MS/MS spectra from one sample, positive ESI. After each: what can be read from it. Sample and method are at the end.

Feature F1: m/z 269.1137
[134.0969]=100 = C9H12N+
[178.0868]=98 = C10H12NO2+ loss of C2H5NO3
[205.0978]=89 = C11H13N2O2+ loss of CH2O2 + H2O
[161.1078]=36 = C10H13N2+
[269.1137]=36 = precursor
[223.1087]=17 = C11H15N2O3+ loss of CH2O2
[206.1010]=16
[84.0816]=15 = C5H10N+
[179.0904]=14
[135.1004]=14
[197.1293]=13 = C10H17N2O2+ loss of C2O3
[177.0550]=11 = C10H9O3+ loss of C2H8N2O2
[164.0939]=10
[107.0497]=10 = C7H7O+
[109.0656]=6 = C7H9O+
[162.1115]=6
[160.0762]=6 = C10H10NO+
[233.1160]=6
Call: Ion C12H17N2O5+, likely [M+H]+ of C12H16N2O5; structure open. Likely class: Carboxylic acids and derivatives. Confidence 0.97. Retention time: 6.5 min.
Possible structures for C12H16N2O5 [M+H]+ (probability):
NC(CCCCn1c(C=O)ccc1C(=O)O)C(=O)O (in silico), p=18%
not listed, p=82%

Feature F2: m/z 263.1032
[157.0764]=100 = C10H9N2+
[175.0872]=59 = C10H11N2O+ loss of C3H4O3
[84.0815]=48 = C5H10N+
[130.0656]=28 = C9H8N+
[158.0606]=27 = C10H8NO+
[221.0929]=27 = C11H13N2O3+ loss of C2H2O
[263.1063]=25 = precursor
[107.0497]=23 = C7H7O+
[246.1137]=22
[104.0535]=21
[203.0826]=21 = C11H11N2O2+ loss of C2H4O2
[120.0816]=19 = C8H10N+
[116.0710]=18 = C5H10NO2+
[158.0802]=15
[217.1345]=14
[245.0922]=13
[70.0660]=12 = C4H8N+
[217.1003]=11
Call: Ion C13H15N2O4+, likely [M+H]+ of C13H14N2O4; structure open. Confidence 0.91. Retention time: 6.7 min.
Possible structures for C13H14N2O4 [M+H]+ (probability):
CC(=O)N1C(C(=O)O)CC2(O)c3ccccc3NC12, p=35%
2-acetamido-3-(2-oxo-1,3-dihydroindol-3-yl)propanoic acid, CC(=O)NC(CC1C(=O)Nc2ccccc21)C(=O)O, p=16%
not listed, p=49%

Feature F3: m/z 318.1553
[121.0654]=100 = C8H9O+
[107.0499]=20 = C7H7O+
[85.0292]=13 = C4H5O2+
[137.0600]=13 = C8H9O2+
[139.0753]=13 = C8H11O2+
[122.0686]=11
[301.1182]=10
[126.0917]=10
[300.1809]=9
[70.0659]=8
[87.0446]=7 = C4H7O2+
[84.0815]=4
[69.0706]=4
[84.0449]=4
[98.0607]=4
[120.0811]=3
[69.0344]=3
[72.0816]=3
Call: The ion is C14H24NO7+. Confidence 1.00. Retention time: 6.7 min.

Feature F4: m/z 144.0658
[144.0660]=100 = precursor
[98.0607]=47 = C5H8NO+ loss of CH2O2
[85.0292]=37 = C4H5O2+ loss of C2H5NO
[126.0555]=25 = C6H8NO2+ loss of H2O
[99.0447]=24 = C5H7O2+ loss of CH3NO
[98.0972]=22
[69.0343]=16 = C4H5O+ loss of C2H5NO2
[84.0451]=16 = C4H6NO+ loss of C2H4O2
[127.0395]=15 = C6H7O3+ loss of NH3
[70.0660]=13 = C4H8N+ loss of C2H2O3
[97.0292]=11 = C5H5O2+ loss of CH5NO
[96.0451]=11 = C5H6NO+ loss of CH4O2
[81.0343]=10 = C5H5O+ loss of CH5NO2
[71.0500]=9 = C4H7O+ loss of C2H3NO2
[80.0502]=8 = C5H6N+ loss of CH2O2 + H2O
[117.0704]=8
[86.0244]=7 = C3H4NO2+ loss of C3H6O
[121.9668]=7
Call: The ion is C6H10NO3+. Confidence 0.99. Retention time: 7.0 min.

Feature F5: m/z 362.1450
[123.0446]=100 = C7H7O2+
[167.0707]=62 = C9H11O3+
[84.0816]=28
[137.0604]=10 = C8H9O2+
[127.0395]=9 = C6H7O3+
[124.0477]=8
[85.0292]=7 = C4H5O2+
[144.1026]=7
[70.0658]=7
[107.0497]=6 = C7H7O+
[127.0759]=5 = C7H11O2+
[165.0919]=5 = C10H13O2+
[110.0718]=5
[147.0446]=4 = C9H7O2+
[205.0704]=4
[74.0610]=2
[183.0659]=2
[233.0962]=2
Call: The ion is C15H24NO9+. Likely class: Organooxygen compounds. Confidence 0.94. Retention time: 6.9 min.

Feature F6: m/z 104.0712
[87.0448]=100 = C4H7O2+ loss of NH3
[86.0608]=34 = C4H8NO+ loss of H2O
[58.0661]=26 = C3H8N+ loss of CH2O2
[79.0550]=24
[69.0343]=22 = C4H5O+ loss of H2O + NH3
[60.0817]=17 = C3H10N+ loss of CO2
[104.0714]=16 = precursor
[95.0499]=6
[53.0394]=6
[88.0482]=6
[68.0503]=4 = C4H6N+ loss of 2 H2O
[56.0502]=2
Call: Ion C4H10NO2+, likely [M+H]+ of C4H9NO2; structure open. Confidence 0.99. Retention time: 7.0 min.
Possible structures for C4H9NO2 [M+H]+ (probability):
gamma-Aminobutyric acid, NCCCC(=O)O, p=13%
not listed, p=87%

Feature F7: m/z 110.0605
[110.0606]=100 = precursor
[83.0499]=11 = C5H7O+ loss of HCN
[82.0659]=6 = C5H8N+ loss of CO
[55.0552]=5 = C4H7+ loss of C2HNO
[68.0503]=4 = C4H6N+ loss of C2H2O
[65.0395]=3 = C5H5+ loss of CH3NO
[69.0343]=2 = C4H5O+ loss of C2H3N
[83.0609]=2
[67.0551]=2 = C5H7+ loss of HNCO
[93.0454]=1
[67.0425]=1
[93.0706]=1
[55.0187]=1 = C3H3O+ loss of C3H5N
[82.0374]=1
[82.0534]=1
[80.0501]=1 = C5H6N+ loss of CH2O
[94.0294]=1 = C5H4NO+ loss of CH4
[68.0583]=1
Call: The ion is C6H8NO+. Confidence 0.95. Retention time: 7.1 min.

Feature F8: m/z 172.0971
[104.0349]=100 = C3H6NO3+ loss of C5H8
[69.0707]=97 = C5H9+
[172.0973]=66 = precursor
[86.0972]=59 = C5H12N+ loss of C3H2O3
[112.0764]=26 = C6H10NO+ loss of C2H4O2
[126.0555]=21 = C6H8NO2+ loss of C2H6O
[154.0865]=21 = C8H12NO2+ loss of H2O
[95.0500]=18 = C6H7O+ loss of C2H7NO2
[116.0348]=17 = C4H6NO3+ loss of C4H8
[131.0860]=17
[127.0759]=14 = C7H11O2+ loss of CH3NO
[67.0552]=10 = C5H7+
[95.0611]=10
[84.0816]=9 = C5H10N+ loss of C3H4O3
[113.0603]=8 = C6H9O2+ loss of C2H5NO
[89.0718]=7
[70.0741]=7
[72.0451]=7 = C3H6NO+
Call: The ion is C8H14NO3+. Possibly formed in the source. Confidence 1.00. Retention time: 7.1 min.

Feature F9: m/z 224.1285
[99.0447]=100 = C5H7O2+
[149.0966]=51 = C10H13O+ loss of C2H5NO2
[183.1385]=33
[107.0861]=32 = C8H11+
[109.0654]=29 = C7H9O+
[167.1071]=29 = C10H15O2+ loss of C2H3NO
[123.0810]=28 = C8H11O+
[71.0500]=26 = C4H7O+
[121.1017]=20 = C9H13+
[208.0611]=19
[224.1287]=16 = precursor
[121.0654]=14 = C8H9O+
[207.1381]=14
[165.1278]=13 = C11H17O+ loss of CHNO2
[123.1173]=11 = C9H15+
[93.0706]=10 = C7H9+
[125.0966]=8 = C8H13O+ loss of C4H5NO2
[95.0862]=8 = C7H11+
Call: The ion is C12H18NO3+. Confidence 0.98. Retention time: 6.4 min.

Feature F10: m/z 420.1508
[91.0549]=100 = C7H7+
[145.0654]=73 = C10H9O+
[123.0445]=70 = C7H7O2+
[115.0396]=66 = C5H7O3+
[70.0659]=64
[367.1038]=53 = C17H19O9+ loss of 2 H2O + NH3
[137.0603]=49 = C8H9O2+
[179.0709]=47 = C10H11O3+
[133.0500]=47 = C5H9O4+
[385.1126]=37
[107.0498]=37 = C7H7O+
[321.0976]=34 = C16H17O7+ loss of CH9NO4
[85.0294]=32 = C4H5O2+
[97.0292]=32 = C5H5O2+
[161.0600]=30 = C10H9O2+
[69.0344]=29 = C4H5O+
[117.0704]=28 = C9H9+
[205.1584]=28
Call: The ion is C17H26NO11+. Confidence 0.94. Retention time: 7.5 min.

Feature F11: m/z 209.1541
[167.1436]=100 = C11H19O+ loss of C2H2O
[121.0654]=83 = C8H9O+ loss of C5H12O
[83.0499]=76 = C5H7O+
[151.1123]=53 = C10H15O+ loss of C3H6O
[209.1535]=52 = precursor
[83.0862]=49 = C6H11+
[55.0552]=49 = C4H7+
[107.0863]=32 = C8H11+
[109.0655]=31 = C7H9O+
[109.1020]=28 = C8H13+
[121.1019]=26 = C9H13+ loss of C4H8O2
[95.0499]=23 = C6H7O+
[192.1022]=23
[93.0706]=20 = C7H9+
[168.1473]=18
[164.1069]=18
[81.0705]=16 = C6H9+
[125.0963]=16 = C8H13O+ loss of C5H8O
Call: The ion is C13H21O2+. Confidence 1.00. Retention time: 6.5 min.

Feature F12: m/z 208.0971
[208.0973]=100 = precursor
[149.0966]=71 = C10H13O+ loss of CHNO2
[167.0706]=71 = C9H11O3+ loss of C2H3N
[121.1017]=67 = C9H13+ loss of C2HNO3
[190.0869]=59 = C11H12NO2+ loss of H2O
[107.0862]=59 = C8H11+
[121.0653]=55 = C8H9O+ loss of C3H5NO2
[83.0499]=54 = C5H7O+
[191.1434]=52
[69.0343]=51 = C4H5O+
[93.0706]=48 = C7H9+
[125.0966]=47 = C8H13O+ loss of C3HNO2
[178.0866]=47 = C10H12NO2+ loss of CH2O
[95.0498]=45 = C6H7O+
[151.1124]=40
[167.1435]=40
[149.0599]=37 = C9H9O2+ loss of C2H5NO
[131.0862]=32 = C10H11+ loss of CH3NO3
Call: The ion is C11H14NO3+. Confidence 0.97. Retention time: 6.8 min.

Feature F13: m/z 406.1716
[167.0707]=100 = C9H11O3+
[227.0921]=54 = C11H15O5+
[209.0814]=23 = C11H13O4+
[323.1975]=21
[86.0973]=12
[107.0497]=11 = C7H7O+
[371.2185]=10
[164.1073]=10 = C10H14NO+
[70.0659]=10
[168.0743]=9
[85.0292]=9 = C4H5O2+
[228.0951]=8
[121.1018]=8 = C9H13+
[177.0549]=7 = C10H9O3+
[389.2288]=6
[230.1384]=6
[69.0342]=4 = C4H5O+
[210.0846]=4
Call: Ion C17H28NO10+, likely [M+NH4]+ of C17H24O10; structure open. Confidence 1.00. Retention time: 6.9 min.

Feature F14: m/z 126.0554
[126.0555]=100 = precursor
[108.0450]=44 = C6H6NO+ loss of H2O
[80.0502]=7 = C5H6N+ loss of CH2O2
[81.0342]=7 = C5H5O+ loss of CH3NO
[109.0483]=6
[109.0291]=4 = C6H5O2+ loss of NH3
[69.0343]=3 = C4H5O+ loss of C2H3NO
[53.0395]=2 = C4H5+ loss of C2H3NO2
[85.0292]=2 = C4H5O2+ loss of C2H3N
[97.0289]=2
[98.0606]=1
[99.0446]=1
[84.9604]=1
[84.0450]=1
[71.0500]=1
Call: The ion is C6H8NO2+. Confidence 1.00. Retention time: 6.9 min.

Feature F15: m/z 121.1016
[93.0706]=100 = C7H9+ loss of C2H4
[91.0549]=46 = C7H7+ loss of C2H6
[121.1016]=43 = precursor
[105.0705]=33 = C8H9+ loss of CH4
[103.0549]=32
[79.0550]=26 = C6H7+ loss of C3H6
[104.0582]=26
[94.0657]=22
[94.0738]=18
[94.0421]=12
[95.0498]=12
[53.0395]=10 = C4H5+ loss of C5H8
[92.0581]=9
[93.0456]=6
[67.0549]=6 = C5H7+ loss of C4H6
[55.0187]=5
[80.0501]=5
[81.0341]=5
Call: The ion is C9H13+. Confidence 0.96. Retention time: 7.2 min.

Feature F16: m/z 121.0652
[121.0654]=100 = precursor
[93.0706]=78 = C7H9+ loss of CO
[91.0550]=40 = C7H7+ loss of CH2O
[103.0549]=30 = C8H7+ loss of H2O
[105.0706]=21
[79.0551]=21 = C6H7+ loss of C2H2O
[94.0658]=13
[94.0739]=9
[95.0499]=8 = C6H7O+ loss of C2H2
[53.0395]=6 = C4H5+ loss of C4H4O
[94.0420]=5
[104.0579]=5
[65.0394]=4 = C5H5+ loss of C3H4O
[67.0550]=3 = C5H7+ loss of C3H2O
[92.0583]=3
[80.0502]=3
[93.0453]=3
[81.0342]=3
Call: The ion is C8H9O+. Confidence 1.00. Retention time: 7.2 min.

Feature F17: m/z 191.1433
[121.0653]=100 = C8H9O+ loss of C5H10
[133.0653]=30 = C9H9O+ loss of C4H10
[191.1431]=25 = precursor
[105.0705]=20 = C8H9+ loss of C5H10O
[133.1017]=13 = C10H13+ loss of C3H6O
[173.1330]=11 = C13H17+ loss of H2O
[150.0554]=11
[149.0963]=10 = C10H13O+ loss of C3H6
[107.0860]=8 = C8H11+ loss of C5H8O
[131.0858]=8 = C10H11+ loss of C3H8O
[91.0549]=8 = C7H7+
[93.0706]=8 = C7H9+ loss of C6H10O
[121.1016]=7 = C9H13+ loss of C4H6O
[103.0550]=7 = C8H7+ loss of C5H12O
[149.0716]=6
[164.0702]=6
[58.0660]=6
[119.0859]=6 = C9H11+ loss of C4H8O
Call: The ion is C13H19O+. Confidence 1.00. Retention time: 7.4 min.

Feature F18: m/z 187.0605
[81.0342]=100 = C5H5O+
[146.0604]=61
[187.0610]=56 = precursor
[85.0291]=53 = C4H5O2+
[69.0343]=36 = C4H5O+
[127.0395]=29 = C6H7O3+ loss of C2H4O2
[118.0657]=22
[88.0222]=15
[99.0447]=15 = C5H7O2+ loss of C3H4O3
[109.0290]=13 = C6H5O2+ loss of C2H6O3
[144.0812]=13
[97.0290]=10 = C5H5O2+ loss of C3H6O3
[128.0710]=9
[170.0817]=9
[160.0756]=8
[170.0607]=7
[83.0136]=6 = C4H3O2+
[159.0449]=6
Call: The ion is C8H11O5+. Possibly formed in the source. Confidence 1.00. Retention time: 7.5 min.

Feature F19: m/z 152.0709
[152.0705]=100 = precursor
[86.0608]=76 = C4H8NO+ loss of C4H2O
[136.0760]=72
[93.0706]=61 = C7H9+ loss of CHNO2
[135.0440]=51 = C8H7O2+ loss of NH3
[107.0861]=48
[81.0706]=47 = C6H9+ loss of C2HNO2
[134.0604]=41 = C8H8NO+ loss of H2O
[79.0550]=34 = C6H7+ loss of C2H3NO2
[125.0710]=29
[135.0916]=27
[95.0499]=26 = C6H7O+ loss of C2H3NO
[111.0810]=24
[108.0450]=22 = C6H6NO+ loss of C2H4O
[135.1172]=22
[134.0967]=20
[71.0499]=19 = C4H7O+ loss of C4H3NO
[124.0757]=18 = C7H10NO+ loss of CO
Call: The ion is C8H10NO2+. Confidence 1.00. Retention time: 6.8 min.

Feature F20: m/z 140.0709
[140.0710]=100 = precursor
[97.0655]=65 = C6H9O+ loss of HNCO
[109.0290]=63 = C6H5O2+ loss of CH5N
[95.0862]=57
[122.0606]=47 = C7H8NO+ loss of H2O
[95.0499]=33 = C6H7O+ loss of CH3NO
[81.0706]=28 = C6H9+ loss of CHNO2
[81.0343]=25 = C5H5O+ loss of C2H5NO
[67.0551]=24 = C5H7+ loss of C2H3NO2
[94.0659]=23 = C6H8N+ loss of CH2O2
[123.0558]=23
[123.0810]=20
[112.0763]=17 = C6H10NO+ loss of CO
[98.9850]=17
[71.0500]=14 = C4H7O+ loss of C3H3NO
[116.9728]=13
[113.0605]=12 = C6H9O2+ loss of HCN
[98.0606]=12 = C5H8NO+ loss of C2H2O
Call: The ion is C7H10NO2+. Confidence 0.99. Retention time: 6.9 min.

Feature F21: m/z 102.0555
[102.0556]=100 = precursor
[60.0453]=86 = C2H6NO+ loss of C2H2O
[84.0816]=19
[85.0291]=19 = C4H5O2+ loss of NH3
[56.0504]=17 = C3H6N+ loss of CH2O2
[59.0500]=13 = C3H7O+ loss of HNCO
[87.0685]=13
[74.0609]=12 = C3H8NO+ loss of CO
[58.0661]=8 = C3H8N+ loss of CO2
[84.0452]=8 = C4H6NO+ loss of H2O
[57.0343]=6 = C3H5O+ loss of CH3NO
[85.0655]=6
[86.0971]=5
[95.0499]=5
[86.0606]=5
[74.0972]=5
[53.0394]=5
[61.0487]=2
Call: The ion is C4H8NO2+. Confidence 0.99. Retention time: 7.6 min.

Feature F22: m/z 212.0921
[212.0932]=100 = precursor
[194.0818]=81 = C10H12NO3+ loss of H2O
[70.0660]=47 = C4H8N+
[166.0866]=46 = C9H12NO2+ loss of CH2O2
[135.1172]=42
[98.0608]=41 = C5H8NO+
[81.0706]=36 = C6H9+
[93.0707]=36 = C7H9+
[136.0761]=35 = C8H10NO+ loss of C2H4O3
[148.0759]=31 = C9H10NO+ loss of CH2O2 + H2O
[86.0972]=31
[125.0604]=26 = C7H9O2+ loss of C3H5NO2
[91.0549]=26 = C7H7+
[151.0395]=24 = C8H7O3+ loss of C2H7NO
[95.0863]=23 = C7H11+
[79.0551]=22 = C6H7+
[177.1275]=22
[88.0764]=20 = C4H10NO+
Call: Ion C10H14NO4+, likely [M+H]+ of C10H13NO4; structure open. Confidence 0.71. Retention time: 6.8 min.

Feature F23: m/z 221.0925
[175.0872]=100 = C10H11N2O+ loss of CH2O2
[158.0605]=67 = C10H8NO+ loss of CH5NO2
[130.0656]=45 = C9H8N+ loss of C2H5NO3
[221.0936]=32 = precursor
[203.0821]=32 = C11H11N2O2+ loss of H2O
[157.0764]=29 = C10H9N2+ loss of CH2O2 + H2O
[132.0449]=27 = C8H6NO+ loss of C3H7NO2
[194.0816]=17 = C10H12NO3+ loss of HCN
[119.0497]=17 = C8H7O+
[176.0898]=14
[178.1231]=13
[58.0661]=13 = C3H8N+
[91.0549]=13 = C7H7+
[204.0666]=13 = C11H10NO3+ loss of NH3
[163.1234]=12
[176.0708]=11 = C10H10NO2+ loss of CH3NO
[121.0653]=10 = C8H9O+
[135.0446]=10 = C8H7O2+ loss of C3H6N2O
Call: The ion is C11H13N2O3+. Confidence 1.00. Retention time: 6.9 min.

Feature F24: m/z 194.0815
[107.0498]=100 = C7H7O+ loss of C3H5NO2
[87.0448]=97 = C4H7O2+
[166.0866]=88 = C9H12NO2+ loss of CO
[108.0451]=64 = C6H6NO+ loss of C4H6O2
[163.0760]=58
[167.0707]=48 = C9H11O3+ loss of HCN
[136.0760]=43 = C8H10NO+ loss of C2H2O2
[148.0760]=33 = C9H10NO+ loss of CH2O2
[135.0808]=30 = C9H11O+ loss of CHNO2
[194.0813]=25 = precursor
[80.0504]=22 = C5H6N+
[106.0656]=16 = C7H8N+ loss of C3H4O3
[177.0548]=13 = C10H9O3+ loss of NH3
[164.0712]=13 = C9H10NO2+ loss of CH2O
[180.0784]=12
[167.0898]=12
[120.0813]=11 = C8H10N+ loss of C2H2O3
[98.0604]=11 = C5H8NO+ loss of C5H4O2
Call: The ion is C10H12NO3+. Confidence 0.98. Retention time: 7.1 min.

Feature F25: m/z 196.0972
[137.0603]=100 = C8H9O2+ loss of C2H5NO
[196.0973]=97 = precursor
[178.0867]=94 = C10H12NO2+ loss of H2O
[126.0555]=74 = C6H8NO2+ loss of C4H6O
[151.0395]=54 = C8H7O3+ loss of C2H7N
[125.0602]=45 = C7H9O2+ loss of C3H5NO
[179.1069]=25
[137.0963]=19 = C9H13O+ loss of CHNO2
[150.0916]=19 = C9H12NO+ loss of CH2O2
[179.0699]=18
[108.0815]=18 = C7H10N+ loss of C3H4O3
[124.0762]=15 = C7H10NO+ loss of C3H4O2
[136.0395]=14 = C7H6NO2+ loss of C3H8O
[161.0966]=14
[151.0756]=14 = C9H11O2+ loss of CH3NO
[127.0394]=13 = C6H7O3+ loss of C4H7N
[109.0655]=13 = C7H9O+ loss of C3H5NO2
[124.0398]=12 = C6H6NO2+ loss of C4H8O
Call: Ion C10H14NO3+, likely [M+H]+ of C10H13NO3; structure open. Confidence 0.78. Retention time: 7.2 min.

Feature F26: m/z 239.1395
[221.1290]=100 = C12H17N2O2+ loss of H2O
[175.1235]=51 = C11H15N2+ loss of CH2O2 + H2O
[239.1396]=31 = precursor
[107.0610]=25 = C6H7N2+
[222.1323]=20
[69.0707]=10 = C5H9+
[176.1271]=9
[89.0604]=5
[193.1340]=3
[119.0609]=3
[162.0550]=2
[108.0644]=2
Call: Ion C12H19N2O3+, likely [M+H]+ of C12H18N2O3; structure open. Likely class: Carboxylic acids and derivatives. Confidence 0.94. Retention time: 7.1 min.

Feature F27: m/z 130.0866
[84.0815]=100 = C5H10N+ loss of CH2O2
[130.0868]=42 = precursor
[85.0848]=10
[103.0549]=7
[91.0550]=5
[74.0973]=5 = C4H12N+ loss of C2O2
[95.0499]=4 = C6H7O+ loss of H2O + NH3
[67.0551]=4
[57.0708]=4
[84.0453]=3
[112.0764]=3
[70.0659]=3
[83.0499]=3
[85.0655]=2
[113.0606]=2
Call: Ion C6H12NO2+, likely [M+H]+ of C6H11NO2; structure open. Confidence 0.91. Retention time: 7.0 min.

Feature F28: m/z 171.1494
[171.1496]=100 = precursor
[89.0717]=97 = C3H9N2O+ loss of C6H10
[72.0452]=78 = C3H6NO+ loss of C6H13N
[84.0815]=66 = C5H10N+ loss of C4H9NO
[130.0868]=55
[126.0555]=46
[126.0918]=42 = C7H12NO+ loss of C2H7N
[107.0862]=34 = C8H11+ loss of CH8N2O
[83.0863]=26 = C6H11+ loss of C3H8N2O
[153.0915]=24
[111.0446]=23
[93.0706]=18 = C7H9+ loss of C2H10N2O
[109.1019]=18 = C8H13+ loss of CH6N2O
[139.0392]=15
[81.0706]=14 = C6H9+ loss of C3H10N2O
[67.0551]=14 = C5H7+
[135.0810]=11
[79.0549]=10 = C6H7+ loss of C3H12N2O
Call: Ion C9H19N2O+, likely [M+H]+ of C9H18N2O; structure open. Confidence 0.94. Retention time: 6.4 min.

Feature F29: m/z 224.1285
[224.1286]=100 = precursor
[91.0549]=92 = C7H7+
[207.0658]=54
[93.0706]=48 = C7H9+
[145.0652]=48 = C10H9O+ loss of C2H9NO2
[165.0550]=43 = C9H9O3+ loss of C3H9N
[121.0653]=41 = C8H9O+
[175.0396]=31
[99.0447]=30 = C5H7O2+
[119.0497]=25 = C8H7O+
[85.0291]=25 = C4H5O2+
[117.0704]=23 = C9H9+
[79.0550]=20 = C6H7+
[147.0444]=19 = C9H7O2+ loss of C3H11NO
[123.1173]=18 = C9H15+
[179.0707]=16 = C10H11O3+ loss of C2H7N
[109.0653]=16 = C7H9O+
[107.0861]=15 = C8H11+
Call: The ion is C12H18NO3+. Confidence 1.00. Retention time: 7.2 min.

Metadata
Organism: Cyrtopodium glutiniferum
Instrument: Q Exactive Plus
Preparation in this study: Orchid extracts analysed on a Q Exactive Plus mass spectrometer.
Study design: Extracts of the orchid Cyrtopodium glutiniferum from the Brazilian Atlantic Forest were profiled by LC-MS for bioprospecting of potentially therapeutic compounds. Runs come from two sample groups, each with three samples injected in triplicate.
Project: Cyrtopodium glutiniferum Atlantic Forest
